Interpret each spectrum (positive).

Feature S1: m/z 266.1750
107.086 2, 119.085 7 = C9H11+, 129.070 8 = C10H9+, 147.080 24 = C10H11O+, 161.096 4, 189.091 11 = C12H13O2+ (C3H11NO lost), 207.102 100 = C12H15O3+ (C3H9N lost), 266.175 29 = C15H24NO3+ (precursor)
Call: Ion formula C15H24NO3+; adduct and structure open. Confidence 1.00. Observed at 155 s.

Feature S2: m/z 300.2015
87.044 2, 89.060 100 = C4H9O2+ (piece *CCOCCO), 107.070 3, 133.086 57 = C6H13O3+ (piece *CCOCCOCCO), 177.112 17, 195.123 3, 239.148 3, 283.175 35 = C12H27O7+ (NH3 lost)
Call: [M+NH4]+ of C12H26O7: Hexaethylene glycol, OCCOCCOCCOCCOCCOCCO. Likely class: Organooxygen compounds. Confidence 0.95. Observed at 175 s.
Structure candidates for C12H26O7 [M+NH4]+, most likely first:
Hexaethylene glycol, OCCOCCOCCOCCOCCOCCO, p=95%
something else, p=5%

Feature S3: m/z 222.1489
91.054 3, 121.065 10 = C8H9O+, 131.049 3, 163.075 100 = C10H11O2+ (C3H9N lost), 222.149 40 = C13H20NO2+ (precursor)
Call: Ion formula C13H20NO2+; adduct and structure open. Confidence 0.99. Observed at 169 s.

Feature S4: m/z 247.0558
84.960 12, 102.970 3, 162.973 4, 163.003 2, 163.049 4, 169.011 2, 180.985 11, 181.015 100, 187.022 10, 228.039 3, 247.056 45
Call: Unknown. Observed at 42 s.

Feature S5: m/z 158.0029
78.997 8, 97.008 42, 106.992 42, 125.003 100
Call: Not annotated. Observed at 84 s.

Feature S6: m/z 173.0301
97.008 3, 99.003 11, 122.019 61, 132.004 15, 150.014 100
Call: No annotation. Observed at 91 s.

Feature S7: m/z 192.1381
105.070 20 = C8H9+ (C4H9NO lost), 128.019 3, 133.065 73 = C9H9O+ (C3H9N lost), 192.138 100 = C12H18NO+ (precursor)
Call: Ion formula C12H18NO+; adduct and structure open. Confidence 1.00. Observed at 103 s.
Structure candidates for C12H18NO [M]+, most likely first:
trimethyl-[2-(4-methylphenyl)-2-oxoethyl]azanium, Cc1ccc(C(=O)C[N+](C)(C)C)cc1, p=29%
something else, p=71%

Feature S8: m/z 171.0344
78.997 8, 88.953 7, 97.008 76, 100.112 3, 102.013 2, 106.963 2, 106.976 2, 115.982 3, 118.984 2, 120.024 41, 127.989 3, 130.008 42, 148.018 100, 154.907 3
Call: Unknown. Observed at 60 s.

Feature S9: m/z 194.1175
107.049 3 = C7H7O+ (C4H9NO lost), 108.961 3, 120.879 2, 128.988 4, 130.017 2, 134.887 3, 135.044 58 = C8H7O2+ (C3H9N lost), 137.994 3, 143.049 8, 152.897 3, 157.011 1, 161.060 6, 162.009 2, 166.030 2, 170.955 5, 171.027 3, 171.044 16, 188.966 4, 189.055 4, 194.118 100 = C11H16NO2+ (precursor)
Call: Ion formula C11H16NO2+; adduct and structure open. Confidence 0.95. Observed at 41 s.

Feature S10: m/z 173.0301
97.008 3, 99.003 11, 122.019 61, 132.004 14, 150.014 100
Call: Unassigned. Observed at 65 s.

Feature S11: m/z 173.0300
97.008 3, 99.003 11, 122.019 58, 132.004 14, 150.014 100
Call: Unknown. Observed at 124 s.

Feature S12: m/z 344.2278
87.044 3, 89.060 100 = C4H9O2+ (piece *CCOCCO), 107.070 3, 133.086 66 = C6H13O3+ (piece *CCOCCOCCO), 177.112 16 = C8H17O4+ (piece *CCOCCOCCOCCO), 221.138 2, 239.149 3, 283.176 2, 327.201 31 = C14H31O8+ (NH3 lost)
Call: [M+NH4]+ of C14H30O8: heptaethylene glycol, OCCOCCOCCOCCOCCOCCOCCO. Likely class: Organooxygen compounds. Confidence 0.96. Observed at 198 s.
Structure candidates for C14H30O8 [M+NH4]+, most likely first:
heptaethylene glycol, OCCOCCOCCOCCOCCOCCOCCO, p=96%
something else, p=4%

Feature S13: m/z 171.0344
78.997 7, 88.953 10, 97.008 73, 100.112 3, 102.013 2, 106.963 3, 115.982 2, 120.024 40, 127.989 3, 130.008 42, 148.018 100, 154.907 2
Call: No confident match or formula. Observed at 70 s.

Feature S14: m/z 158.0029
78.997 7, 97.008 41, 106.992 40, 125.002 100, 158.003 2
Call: No annotation. Observed at 95 s.

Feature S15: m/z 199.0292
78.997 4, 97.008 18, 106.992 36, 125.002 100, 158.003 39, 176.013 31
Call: Unknown. Observed at 151 s.

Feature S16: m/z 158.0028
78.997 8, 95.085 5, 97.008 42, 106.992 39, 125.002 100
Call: No confident match or formula. Observed at 174 s.

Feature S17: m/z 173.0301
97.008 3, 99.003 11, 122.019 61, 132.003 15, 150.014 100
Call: No confident match or formula. Observed at 162 s.

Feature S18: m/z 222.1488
91.054 4, 117.070 6 = C9H9+, 119.086 8 = C9H11+, 145.065 33 = C10H9O+ (C3H11NO lost), 163.075 100 = C10H11O2+ (C3H9N lost), 222.149 73 = C13H20NO2+ (precursor)
Call: Ion formula C13H20NO2+; adduct and structure open. Confidence 1.00. Observed at 147 s.

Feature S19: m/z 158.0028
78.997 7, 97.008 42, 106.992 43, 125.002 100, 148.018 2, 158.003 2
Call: Not annotated. Observed at 163 s.

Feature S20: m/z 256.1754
84.960 4, 89.060 100 = C4H9O2+ (piece *CCOCCO), 107.070 3, 133.086 63 = C6H13O3+ (piece *CCOCCOCCO), 151.097 6 = C6H15O4+ (piece *OCCOCCOCCO), 158.928 2, 176.938 3, 177.112 8 = C8H17O4+ (piece *CCOCCOCCOCCO), 195.123 5 = C8H19O5+ (piece *OCCOCCOCCOCCO), 204.933 4, 222.944 3, 232.928 9, 239.149 64 = C10H23O6+ (NH3 lost), 250.939 8
Call: [M+NH4]+ of C10H22O6: pentaethylene glycol, OCCOCCOCCOCCOCCO. Confidence 0.91. Observed at 145 s.
Structure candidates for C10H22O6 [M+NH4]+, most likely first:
pentaethylene glycol, OCCOCCOCCOCCOCCO, p=91%
something else, p=9%

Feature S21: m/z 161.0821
78.034 3, 79.029 11 = C4H3N2+ (C4H6N2 lost), 79.042 2, 80.050 3, 92.049 10 = C6H6N+ (C2H3N3 lost), 93.045 63 = C5H5N2+ (C3H4N2 lost), 94.040 4, 94.053 4, 95.060 20 = C5H7N2+ (C3H2N2 lost), 96.044 26, 105.045 4, 107.060 6 = C6H7N2+ (C2H2N2 lost), 108.056 7 = C5H6N3+ (C3H3N lost), 110.060 3, 111.055 11, 119.060 23 = C7H7N2+ (CH2N2 lost), 120.056 100 = C6H6N3+ (C2H3N lost), 121.063 27 = C6H7N3+•, 134.071 18 = C7H8N3+ (HCN lost), 136.051 6, 144.056 3, 161.082 98 = C8H9N4+ (precursor)
Call: Ion formula C8H9N4+; adduct and structure open. Confidence 1.00. Observed at 25 s.

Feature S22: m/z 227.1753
83.086 4 = C6H11+, 90.977 6, 100.112 100 = C6H14N+, 209.165 31 = C12H21N2O+ (H2O lost), 227.175 42 = C12H23N2O2+ (precursor)
Call: Ion formula C12H23N2O2+; adduct and structure open. Confidence 1.00. Observed at 180 s.

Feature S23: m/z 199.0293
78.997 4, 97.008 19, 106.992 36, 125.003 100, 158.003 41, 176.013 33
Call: Not annotated. Observed at 145 s.

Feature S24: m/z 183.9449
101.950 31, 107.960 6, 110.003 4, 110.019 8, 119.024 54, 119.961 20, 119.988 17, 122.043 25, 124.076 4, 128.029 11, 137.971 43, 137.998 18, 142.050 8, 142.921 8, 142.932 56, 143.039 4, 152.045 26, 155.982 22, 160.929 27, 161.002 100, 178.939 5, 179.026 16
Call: Unknown. Observed at 40 s.

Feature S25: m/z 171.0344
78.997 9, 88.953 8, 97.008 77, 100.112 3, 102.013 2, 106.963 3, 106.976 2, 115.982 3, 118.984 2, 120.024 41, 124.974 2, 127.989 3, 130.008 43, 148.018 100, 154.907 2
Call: Not annotated. Observed at 65 s.

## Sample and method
Source given for the study: environmental samples
Mass spectrometer: Q Exactive
Study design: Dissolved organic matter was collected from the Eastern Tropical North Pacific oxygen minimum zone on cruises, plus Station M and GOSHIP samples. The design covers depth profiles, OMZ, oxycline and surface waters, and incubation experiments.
Extract: solid phase extraction (PPL), methanol
Material: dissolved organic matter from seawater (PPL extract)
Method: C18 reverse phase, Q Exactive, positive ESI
Data set: Lab ETNP 2017 and 2018
Keywords: DOM, marine metabolomes
